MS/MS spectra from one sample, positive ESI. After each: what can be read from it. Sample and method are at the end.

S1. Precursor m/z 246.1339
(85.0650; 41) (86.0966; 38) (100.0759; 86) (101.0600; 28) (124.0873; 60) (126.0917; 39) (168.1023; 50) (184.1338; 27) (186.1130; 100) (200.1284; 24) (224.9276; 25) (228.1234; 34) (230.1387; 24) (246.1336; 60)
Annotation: Ion C11H20NO5+, likely [M+H]+ of C11H19NO5; structure open. Likely class: Carboxylic acids and derivatives. Confidence 0.96. Eluted at 1.2 min.
Peak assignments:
- m/z 85.0650 C5H9O+
- m/z 86.0966 C5H12N+
- m/z 100.0759 C5H10NO+
- m/z 101.0600 C5H9O2+
- m/z 126.0917 C7H12NO+
- m/z 168.1023 C9H14NO2+ (C2H6O3 lost)
- m/z 184.1338 C10H18NO2+ (CH2O3 lost)
- m/z 186.1130 C9H16NO3+ (C2H4O2 lost)
- m/z 200.1284 C10H18NO3+ (CH2O2 lost)
- m/z 228.1234 C11H18NO4+ (H2O lost)
- m/z 246.1336 C11H20NO5+ (precursor)

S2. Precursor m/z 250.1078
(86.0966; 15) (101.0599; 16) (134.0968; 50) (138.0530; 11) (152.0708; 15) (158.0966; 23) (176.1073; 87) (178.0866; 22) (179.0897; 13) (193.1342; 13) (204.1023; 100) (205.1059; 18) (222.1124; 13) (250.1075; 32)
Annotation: Ion formula C13H16NO4+; adduct and structure open. Confidence 0.98. Eluted at 1.2 min.
Peak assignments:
- m/z 86.0966 C5H12N+
- m/z 101.0599 C5H9O2+
- m/z 134.0968 C9H12N+
- m/z 152.0708 C8H10NO2+ (C5H6O2 lost)
- m/z 158.0966 C11H12N+ (C2H4O4 lost)
- m/z 176.1073 C11H14NO+ (C2H2O3 lost)
- m/z 178.0866 C10H12NO2+ (C3H4O2 lost)
- m/z 204.1023 C12H14NO2+ (CH2O2 lost)
- m/z 222.1124 C12H16NO3+ (CO lost)
- m/z 250.1075 C13H16NO4+ (precursor)

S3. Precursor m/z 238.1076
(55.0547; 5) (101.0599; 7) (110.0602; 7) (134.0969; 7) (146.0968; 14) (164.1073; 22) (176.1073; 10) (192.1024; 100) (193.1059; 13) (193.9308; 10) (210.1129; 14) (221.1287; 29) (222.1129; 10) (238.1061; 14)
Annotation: Ion formula C12H16NO4+; adduct and structure open. Confidence 0.97. Eluted at 1.2 min.
Peak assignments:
- m/z 55.0547 C4H7+
- m/z 101.0599 C5H9O2+
- m/z 110.0602 C6H8NO+
- m/z 134.0969 C9H12N+
- m/z 146.0968 C10H12N+ (C2H4O4 lost)
- m/z 164.1073 C10H14NO+ (C2H2O3 lost)
- m/z 176.1073 C11H14NO+ (CH2O3 lost)
- m/z 192.1024 C11H14NO2+ (CH2O2 lost)
- m/z 210.1129 C11H16NO3+ (CO lost)
- m/z 238.1061 C12H16NO4+ (precursor)

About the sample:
Species: Homo sapiens
MS platform: Q Exactive
Study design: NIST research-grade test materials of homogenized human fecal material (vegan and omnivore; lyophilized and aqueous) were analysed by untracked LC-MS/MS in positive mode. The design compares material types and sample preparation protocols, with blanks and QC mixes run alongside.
Run details: material form: lyophilized; method: Q Exactive, C18 reverse phase, positive mode; extract: methanol-water (1:1); material: feces; treatment: vegan diet
Study: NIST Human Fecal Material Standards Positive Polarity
